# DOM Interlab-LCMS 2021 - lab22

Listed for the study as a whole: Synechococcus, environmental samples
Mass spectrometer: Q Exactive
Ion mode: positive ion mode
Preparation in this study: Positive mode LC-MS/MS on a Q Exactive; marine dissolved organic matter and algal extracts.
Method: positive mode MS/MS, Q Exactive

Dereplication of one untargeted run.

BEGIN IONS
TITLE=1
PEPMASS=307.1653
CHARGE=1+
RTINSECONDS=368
216.1260 47
229.1333 116 C14H17N2O+ (C2H6O3 lost)
257.1284 22
261.1597 26
275.1389 83 C15H19N2O3+ (CH4O lost)
289.1544 999 C16H21N2O3+ (H2O lost)
307.1649 400 precursor
END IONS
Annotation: Ion C16H23N2O4+, likely [M+H]+ of C16H22N2O4; structure open.

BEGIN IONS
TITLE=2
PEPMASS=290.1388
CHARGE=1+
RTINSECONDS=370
82.0651 68 C5H8N+
105.0334 179 C7H5O+ benzoyl
119.0491 23 C8H7O+
124.1121 31 C8H14N+
150.0913 60 C9H12NO+
168.1018 999 C9H14NO2+ (*C1CC2CCC(C1C(=O)O)N2C)
272.1279 40 C16H18NO3+ (H2O lost)
290.1384 691 precursor
END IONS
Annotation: [M+H]+, C16H19NO4, CN1C2CCC1C(C(=O)O)C(OC(=O)c1ccccc1)C2, Benzoylecgonine [level 2]. (Benzenoids / Benzene and substituted derivatives)

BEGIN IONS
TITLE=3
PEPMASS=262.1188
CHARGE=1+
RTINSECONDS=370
69.0699 74 C5H9+
86.0963 102 C5H12N+
149.0345 83 C7H5N2O2+
173.1072 41 C11H13N2+ (C2H3NO3 lost)
202.0609 120 C10H8N3O2+ (C3H8O lost)
216.1130 37 C12H14N3O+ (CH2O2 lost)
217.0970 373 C12H13N2O2+ (CH3NO lost)
220.0715 220 C10H10N3O3+ (C3H6 lost)
234.1235 175 C12H16N3O2+ (CO lost)
262.1183 999 precursor
END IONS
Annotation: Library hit: Imazapyr; C13H15N3O3; [M+H]+; CC(C)C1(C)N=C(c2ncccc2C(=O)O)NC1=O. Stereochemistry is not determined.

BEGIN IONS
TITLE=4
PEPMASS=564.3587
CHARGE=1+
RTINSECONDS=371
87.0440 74 C4H7O2+
89.0596 999 C4H9O2+ (*CCOCCO)
107.0702 39
131.0703 21 C6H11O3+
133.0859 679 C6H13O3+ (*CCOCCOCCO)
177.1121 222 C8H17O4+ (*CCOCCOCCOCCO)
221.1386 48 C10H21O5+ (*CCOCCOCCOCCOCCO)
547.3308 72 C24H51O13+ (NH3 lost)
END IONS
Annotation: Putatively dodecaethylene glycol (C24H50O13, [M+NH4]+): OCCOCCOCCOCCOCCOCCOCCOCCOCCOCCOCCOCCO. Belongs to Organic oxygen compounds > Organooxygen compounds.

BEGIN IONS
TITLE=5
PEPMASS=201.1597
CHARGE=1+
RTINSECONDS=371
79.0541 37 C6H7+
81.0698 22 C6H9+
82.0650 23 C5H8N+
107.0853 38 C8H11+ (C2H10N2O2 lost)
113.9634 21
124.1120 226 C8H14N+ (C2H7NO2 lost)
152.1070 70 C9H14NO+ (CH7NO lost)
169.1335 81 C9H17N2O+ (CH4O lost)
170.1174 447 C9H16NO2+ (CH5N lost)
201.1596 999 precursor
END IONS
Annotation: Ion formula C10H21N2O2+; adduct and structure open.

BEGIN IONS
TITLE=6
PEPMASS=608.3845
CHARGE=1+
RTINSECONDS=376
87.0439 136 C4H7O2+
89.0596 999 C4H9O2+
131.0705 32
133.0858 580 C6H13O3+
175.0963 23
177.1122 198 C8H17O4+
591.3563 66
END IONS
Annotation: Level 3: C26H54O14 | [M+NH4]+ | HO-PEG13-OH or isomer | OCCOCCOCCOCCOCCOCCOCCOCCOCCOCCOCCOCCOCCO

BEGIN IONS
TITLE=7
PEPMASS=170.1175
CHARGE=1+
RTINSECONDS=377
79.0542 401 C6H7+ (C3H9NO2 lost)
83.0854 819 C6H11+ (C3H5NO2 lost)
97.1011 999 C7H13+ (C2H3NO2 lost)
107.0854 888 C8H11+ (CH5NO2 lost)
124.1120 583 C8H14N+ (CH2O2 lost)
125.0960 899 C8H13O+ (CH3NO lost)
135.0804 376 C9H11O+ (H2O + NH3 lost)
142.1226 376 C8H16NO+ (CO lost)
146.9612 585
170.1174 748 precursor
END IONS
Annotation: Ion formula C9H16NO2+; adduct and structure open.

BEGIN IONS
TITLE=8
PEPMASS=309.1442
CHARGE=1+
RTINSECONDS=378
84.0443 175 C4H6NO+
120.0807 999 C8H10N+
121.0647 70 C8H9O+
130.0498 48 C5H8NO3+
131.0491 33
163.0753 55 C10H11O2+
180.1018 542 C10H14NO2+
186.0912 65 C12H12NO+
292.1176 53 C15H18NO5+ (NH3 lost)
309.1451 32 precursor
END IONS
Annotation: Ion C15H21N2O5+, likely [M+H]+ of C15H20N2O5; structure open. Class: Carboxylic acids and derivatives.
Chance of each structure for C15H20N2O5 [M+H]+: 23% COC(=O)C(Cc1ccccc1)NC(=O)CCC(N)C(=O)O (in silico) | 77% none of these

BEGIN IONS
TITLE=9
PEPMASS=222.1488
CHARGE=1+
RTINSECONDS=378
93.0572 10
106.0651 27 C7H8N+
162.1276 72 C11H16N+ (C2H4O2 lost)
176.1432 12
177.1276 11
178.1227 12
181.1221 84 C11H17O2+ (C2H3N lost)
190.1225 366 C12H16NO+ (CH4O lost)
204.1381 134 C13H18NO+ (H2O lost)
222.1487 999 precursor
END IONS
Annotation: Ion formula C13H20NO2+; adduct and structure open.

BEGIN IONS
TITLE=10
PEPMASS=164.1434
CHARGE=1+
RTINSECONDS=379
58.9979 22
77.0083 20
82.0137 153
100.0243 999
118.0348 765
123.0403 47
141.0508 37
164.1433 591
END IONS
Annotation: No annotation.

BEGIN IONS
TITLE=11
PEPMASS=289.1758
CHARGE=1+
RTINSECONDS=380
84.0444 347 C4H6NO+
86.0964 999 C5H12N+
116.0705 52 C5H10NO2+
144.0655 124 C6H10NO3+
146.1175 682 C7H16NO2+
184.1328 32
212.1280 94 C11H18NO3+ (C2H7NO2 lost)
272.1492 101 C13H22NO5+ (NH3 lost)
289.1762 60 precursor
END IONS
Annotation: Ion C13H25N2O5+, likely [M+H]+ of C13H24N2O5; structure open. Class: Carboxylic acids and derivatives.
Chance of each structure for C13H24N2O5 [M+H]+: 13% COC(=O)C(N)CCC(=O)NC(CC(C)C)C(=O)OC (in silico) | 87% none of these

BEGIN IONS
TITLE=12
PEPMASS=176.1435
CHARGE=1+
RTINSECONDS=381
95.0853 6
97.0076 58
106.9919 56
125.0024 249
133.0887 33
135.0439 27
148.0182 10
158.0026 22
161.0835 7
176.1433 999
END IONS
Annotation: Not annotated.

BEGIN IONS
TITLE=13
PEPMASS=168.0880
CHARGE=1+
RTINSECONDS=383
58.0654 67 C3H8N+
69.0699 51
83.0602 53 C4H7N2+ (C2H3N3O lost)
84.9596 89
86.0348 342
105.9629 120
109.0395 85 C5H5N2O+ (CH5N3 lost)
126.0661 431 C5H8N3O+ (CH2N2 lost)
144.9657 49
168.0878 999 precursor
END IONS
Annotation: Ion C6H10N5O+, likely [M+H]+ of C6H9N5O; structure open. Class: Triazines.
Chance of each structure for C6H9N5O [M+H]+: 24% n-cyclopropylammeline, Nc1nc(O)nc(NC2CC2)n1 | 6% 6-amino-4-(prop-2-enylamino)-1H-1,3,5-triazin-2-one, C=CCNc1nc(N)[nH]c(=O)n1 | 70% none of these

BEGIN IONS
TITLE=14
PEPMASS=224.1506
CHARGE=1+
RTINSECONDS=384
86.0348 86
113.9636 26
126.0661 104 C5H8N3O+ (C5H10N2 lost)
159.9692 22
165.0545 21
168.0879 999 C6H10N5O+ (C4H8 lost)
224.1505 393 precursor
END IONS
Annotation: Ion formula C10H18N5O+; adduct and structure open. Class: Triazines.

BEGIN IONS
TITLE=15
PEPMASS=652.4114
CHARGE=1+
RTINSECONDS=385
87.0441 110 C4H7O2+
89.0596 999 C4H9O2+
107.0704 27
131.0704 25 C6H11O3+
133.0858 592 C6H13O3+
177.1122 160 C8H17O4+
221.1385 32 C10H21O5+
635.3831 23
END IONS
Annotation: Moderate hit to HO-PEG14-OH, OCCOCCOCCOCCOCCOCCOCCOCCOCCOCCOCCOCCOCCOCCO; C28H58O15 as [M+NH4]+. The formula is firmer than the structure.

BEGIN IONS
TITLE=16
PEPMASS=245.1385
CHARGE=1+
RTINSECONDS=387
55.0545 196 C4H7+
57.0338 154 C3H5O+
67.0543 110 C5H7+
83.0855 318 C6H11+
97.1012 920 C7H13+
107.0855 231 C8H11+
125.0961 999 C8H13O+
189.1121 884 C9H17O4+ (C3H4O lost)
227.1277 118
245.1383 772 precursor
END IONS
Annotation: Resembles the [M+H]+ spectrum of Diethyl 2-methyl-3-oxosuccinate (CCOC(=O)C(=O)C(C)C(=O)OCC, m/z 203.0914); the precursor differs by +C3H6. That gives C12H20O5 ([M+H]+). The link is tentative.

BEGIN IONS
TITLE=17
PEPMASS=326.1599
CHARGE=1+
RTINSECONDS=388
74.0235 279
95.0855 364 C7H11+
161.0960 233 C11H13O+
175.1120 189 C12H15O+
202.1228 214 C13H16NO+
203.1065 224 C13H15O2+
248.1282 227 C14H18NO3+ (C2H6O3 lost)
266.1386 177 C14H20NO4+ (C2H4O2 lost)
280.1542 462 C15H22NO4+ (CH2O2 lost)
326.1606 999 precursor
END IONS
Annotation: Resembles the [M+H]+ spectrum of 3-Pyrrolidineacetic acid, 2-carboxy-4-[(1Z,3E,5R)-5-carboxy-1-methyl-1,3-hexadien-1-yl]-, (2S,3S,4S)- (CC(=CC=CC(C)C(=O)O)C1CNC(C(=O)O)C1CC(=O)O, m/z 312.1442); the precursor differs by +CH2. Likely C16H23NO6, observed as [M+H]+. Suggests one more CH2 (methylated form or homolog). The link is tentative.

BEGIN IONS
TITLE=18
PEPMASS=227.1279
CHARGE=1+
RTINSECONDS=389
55.0545 95 C4H7+
67.0543 89 C5H7+
79.0542 68 C6H7+
83.0855 105 C6H11+
97.1011 326 C7H13+
107.0854 122 C8H11+
109.1011 62 C8H13+
125.0961 464 C8H13O+
189.1121 276 C9H17O4+ (C3H2 lost)
227.1276 999 precursor
END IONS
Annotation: Ion formula C12H19O4+; adduct and structure open.

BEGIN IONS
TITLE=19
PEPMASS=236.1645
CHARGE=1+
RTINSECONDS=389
109.9587 11
131.0723 12
136.1119 13
176.1070 18 C11H14NO+ (C3H8O lost)
190.1226 12
190.1589 156 C13H20N+ (CH2O2 lost)
195.0880 36
218.1175 82
218.1538 322 C14H20NO+ (H2O lost)
236.1644 999 precursor
END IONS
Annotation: Ion C14H22NO2+, likely [M+H]+ of C14H21NO2; structure open.
Chance of each structure for C14H21NO2 [M+H]+: 7% 3-methyl-2-(4-propylanilino)butanoic acid, CCCc1ccc(NC(C(=O)O)C(C)C)cc1 | 3% 2,2-dimethyl-3-(4-propylanilino)propanoic acid, CCCc1ccc(NCC(C)(C)C(=O)O)cc1 | 90% none of these

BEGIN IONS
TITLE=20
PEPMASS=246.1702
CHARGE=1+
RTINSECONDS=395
109.1012 63 C8H13+
133.1012 73 C10H13+
151.1118 49 C10H15O+ (C2H9NO3 lost)
154.1227 282 C9H16NO+ (C3H8O3 lost)
186.1488 999 C10H20NO2+ (C2H4O2 lost)
246.1699 333 precursor
END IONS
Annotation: Ion formula C12H24NO4+; adduct and structure open. Class: Carboxylic acids and derivatives.

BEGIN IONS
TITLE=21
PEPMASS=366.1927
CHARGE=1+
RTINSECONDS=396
120.0806 95 C8H10N+
145.0761 98 C9H9N2+
148.0754 28
223.1232 119 C15H15N2+
240.1494 77 C15H18N3+
252.1492 192 C16H18N3+
280.1442 999 C17H18N3O+ (C3H6N2O lost)
348.1809 85 C20H22N5O+ (H2O lost)
366.1920 228 precursor
END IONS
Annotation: Tentative composition C20H24N5O2+.

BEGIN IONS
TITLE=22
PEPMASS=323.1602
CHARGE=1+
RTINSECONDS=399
84.0443 234
120.0807 999 C8H10N+
121.0648 64 C8H9O+
131.0493 38 C9H7O+
144.0655 82 C6H10NO3+
163.0750 24 C10H11O2+
180.1018 620 C10H14NO2+
186.0914 25
246.1128 63
306.1340 21
END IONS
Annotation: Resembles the [M+H]+ spectrum of 3-amino-4-((1-methoxy-1-oxo-3-phenylpropan-2-yl)amino)-2-oxobutanoic acid pentanoyl chloride (CCCCC(=O)NC(CNC(Cc1ccccc1)C(=O)OC)C(=O)C(=O)O, m/z 379.1864); the precursor differs by -C3H4O. Formula C16H22N2O5, [M+H]+. The link is tentative.

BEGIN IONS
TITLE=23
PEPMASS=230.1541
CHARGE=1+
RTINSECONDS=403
86.0964 20 C5H12N+
99.0441 11
113.0595 13
134.0964 26 C9H12N+ (C6H8O lost)
135.1043 27 C9H13N+•
148.0868 25
156.1024 11
188.1437 72 C13H18N+ (C2H2O lost)
202.1228 101 C13H16NO+ (C2H4 lost)
230.1540 999 precursor
END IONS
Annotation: Ion formula C15H20NO+; adduct and structure open.

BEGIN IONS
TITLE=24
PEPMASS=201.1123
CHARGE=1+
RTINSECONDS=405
69.0697 38
71.0491 119 C4H7O+
95.0855 230 C7H11+
97.0647 999 C6H9O+
113.0960 571 C7H13O+ (C3H4O3 lost)
115.0753 342 C6H11O2+ (C4H6O2 lost)
137.0963 58 C9H13O+ (CH2O2 + H2O lost)
143.0701 171 C7H11O3+ (C3H6O lost)
151.0754 40
155.1065 880 C9H15O2+ (CH2O2 lost)
END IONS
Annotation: Ion C10H17O4+, likely [M+H]+ of C10H16O4; structure open.

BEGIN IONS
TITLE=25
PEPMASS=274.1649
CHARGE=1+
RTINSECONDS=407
74.0236 709 C2H4NO2+
123.1167 460 C9H15+
125.0961 244 C8H13O+
133.1010 213 C10H13+
187.1327 892 C10H19O3+ (C3H5NO2 lost)
196.1332 999 C11H18NO2+ (C2H6O3 lost)
203.1280 168 C10H19O4+ (C3H5NO lost)
214.1436 576 C11H20NO3+ (C2H4O2 lost)
228.1594 430 C12H22NO3+ (CH2O2 lost)
274.1653 405 precursor
END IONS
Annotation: Ion C13H24NO5+, likely [M+H]+ of C13H23NO5; structure open.

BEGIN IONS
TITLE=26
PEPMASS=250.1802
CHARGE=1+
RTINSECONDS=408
88.0393 166 C3H6NO2+
134.0962 23 C9H12N+
135.0484 22
157.0133 23
176.0901 36
186.1276 273 C13H16N+ (C2H8O2 lost)
202.8768 23
214.1589 387 C15H20N+ (2 H2O lost)
232.1696 309 C15H22NO+ (H2O lost)
250.1801 999 precursor
END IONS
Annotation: Ion C15H24NO2+, likely [M+H]+ of C15H23NO2; structure open.

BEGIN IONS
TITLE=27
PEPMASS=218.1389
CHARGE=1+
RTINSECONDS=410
95.0855 93 C7H11+
97.0648 255 C6H9O+
113.0960 149 C7H13O+
115.0755 37
143.0704 48 C7H11O3+ (C3H9NO lost)
155.1066 999 C9H15O2+ (CH5NO2 lost)
159.1018 25
169.0861 23
201.1120 97 C10H17O4+ (NH3 lost)
END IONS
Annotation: Ion formula C10H20NO4+; adduct and structure open.

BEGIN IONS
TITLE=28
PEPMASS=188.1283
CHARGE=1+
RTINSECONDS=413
83.0854 854 C6H11+
110.0963 93 C7H12N+ (C2H6O3 lost)
111.0804 690 C7H11O+ (C2H7NO2 lost)
128.1069 350 C7H14NO+ (C2H4O2 lost)
138.0913 121 C8H12NO+ (CH6O2 lost)
139.0753 950 C8H11O2+ (CH7NO lost)
143.1066 94 C8H15O2+ (CH3NO lost)
156.1019 999 C8H14NO2+ (CH4O lost)
157.0860 253 C8H13O3+ (CH5N lost)
174.1125 423 C8H16NO3+ (CH2 lost)
END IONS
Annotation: Ion formula C9H18NO3+; adduct and structure open. Class: Fatty Acyls.

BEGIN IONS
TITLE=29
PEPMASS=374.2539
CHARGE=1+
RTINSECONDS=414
88.0757 746 C4H10NO+
114.0914 142 C6H12NO+
130.0862 176 C6H12NO2+
156.1020 565 C8H14NO2+
174.1125 994 C8H16NO3+
258.1700 141 C13H24NO4+
284.1852 257 C15H26NO4+ (C4H10O2 lost)
302.1962 391 C15H28NO5+ (C4H8O lost)
356.2432 158 C19H34NO5+ (H2O lost)
374.2534 999 precursor
END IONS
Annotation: Ion C19H36NO6+, likely [M+H]+ of C19H35NO6; structure open.

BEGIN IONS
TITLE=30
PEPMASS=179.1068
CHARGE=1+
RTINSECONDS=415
91.0542 36 C7H7+ (C4H8O2 lost)
93.0699 79 C7H9+ (C4H6O2 lost)
105.0699 75 C8H9+ (C3H6O2 lost)
107.0855 215 C8H11+ (C3H4O2 lost)
115.0115 48
119.0856 50 C9H11+ (C2H4O2 lost)
133.0220 38
133.1012 391 C10H13+ (CH2O2 lost)
161.0961 172 C11H13O+ (H2O lost)
179.1067 999 precursor
END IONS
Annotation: Ion formula C11H15O2+; adduct and structure open.

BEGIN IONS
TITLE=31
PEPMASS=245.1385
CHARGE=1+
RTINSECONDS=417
57.0337 218 C3H5O+
83.0854 999 C6H11+
97.1012 320 C7H13+
111.0804 529 C7H11O+
125.0960 554 C8H13O+
139.0754 164 C8H11O2+
157.0859 235 C8H13O3+ (C4H8O2 lost)
175.0964 302 C8H15O4+ (C4H6O lost)
189.1122 588 C9H17O4+ (C3H4O lost)
245.1384 640 precursor
END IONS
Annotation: Ion formula C12H21O5+; adduct and structure open.

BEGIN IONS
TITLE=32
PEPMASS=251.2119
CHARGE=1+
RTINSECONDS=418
59.0494 584 C3H7O+
117.0911 90
123.0804 70 C8H11O+
204.1751 207 C14H22N+ (CH5NO lost)
210.0794 74
210.1104 160
222.1853 638 C14H24NO+ (CH3N lost)
233.1649 161
234.1852 999 C15H24NO+ (NH3 lost)
251.2116 736 precursor
END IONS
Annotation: Ion formula C15H27N2O+; adduct and structure open.

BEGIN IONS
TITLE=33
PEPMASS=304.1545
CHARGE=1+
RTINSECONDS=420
82.0651 131 C5H8N+
105.0334 80 C7H5O+ benzoyl
108.0807 33 C7H10N+
119.0491 27 C8H7O+
150.0913 71 C9H12NO+
182.1175 999 C10H16NO2+ (*C1CC2CCC(C1C(=O)OC)N2C)
304.1541 525 precursor
END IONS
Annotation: [M+H]+, C17H21NO4, COC(=O)C1C(OC(=O)c2ccccc2)CC2CCC1N2C, Cocaine [level 2]. Compound class: Benzenoids > Benzene and substituted derivatives.

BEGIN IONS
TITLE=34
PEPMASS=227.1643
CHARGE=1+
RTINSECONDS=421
69.0335 276 C4H5O+
71.0493 230 C4H7O+
109.1012 899 C8H13+
123.0804 418 C8H11O+
125.0961 999 C8H13O+
127.1117 294 C8H15O+
149.1325 206 C11H17+ (C2H6O3 lost)
151.1116 551 C10H15O+ (C3H8O2 lost)
191.1431 256 C13H19O+ (2 H2O lost)
209.1537 571 C13H21O2+ (H2O lost)
END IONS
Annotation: Ion C13H23O3+, likely [M+H]+ of C13H22O3; structure open.
Chance of each structure for C13H22O3 [M+H]+: 19% 6,6-dimethyl-2,5,10-undecanetrione, CC(=O)CCCC(C)(C)C(=O)CCC(C)=O | 81% none of these

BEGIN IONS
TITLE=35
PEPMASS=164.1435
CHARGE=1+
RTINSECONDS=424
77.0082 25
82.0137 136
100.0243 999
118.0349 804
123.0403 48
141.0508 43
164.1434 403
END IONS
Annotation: Not annotated.

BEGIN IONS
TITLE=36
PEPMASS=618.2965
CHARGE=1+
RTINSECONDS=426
91.0390 77 C3H7O3+
97.1011 97 C7H13+
125.0961 210 C8H13O+
171.1017 53 C9H15O3+
189.1120 146 C9H17O4+
203.1275 349 C10H19O4+
227.1277 142 C12H19O4+
245.1384 77 C12H21O5+
259.1538 999 C13H23O5+
277.1644 125 C13H25O6+
END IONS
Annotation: Ion C25H48NO16+, likely [M+NH4]+ of C25H44O16; structure open.

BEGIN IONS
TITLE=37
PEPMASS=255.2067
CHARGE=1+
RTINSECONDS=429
95.0857 83 C7H11+
99.0805 29
101.1074 89 C5H13N2+
111.0439 80 C6H7O2+
115.1230 999 C6H15N2+
123.0804 132 C8H11O+
141.0909 155 C8H13O2+
155.1066 112 C9H15O2+
167.1068 35
255.2066 677 precursor
END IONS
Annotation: Ion formula C14H27N2O2+; adduct and structure open.

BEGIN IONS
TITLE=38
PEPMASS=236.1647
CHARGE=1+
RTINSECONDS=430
106.0648 19 C7H8N+
171.9593 15
176.1434 65 C12H18N+ (C2H4O2 lost)
186.1282 17 C13H16N+ (CH6O2 lost)
195.0877 49
204.1383 434 C13H18NO+ (CH4O lost)
212.2409 13
218.1170 18
218.1539 20 C14H20NO+ (H2O lost)
236.1645 999 precursor
END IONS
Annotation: Ion C14H22NO2+, likely [M+H]+ of C14H21NO2; structure open.
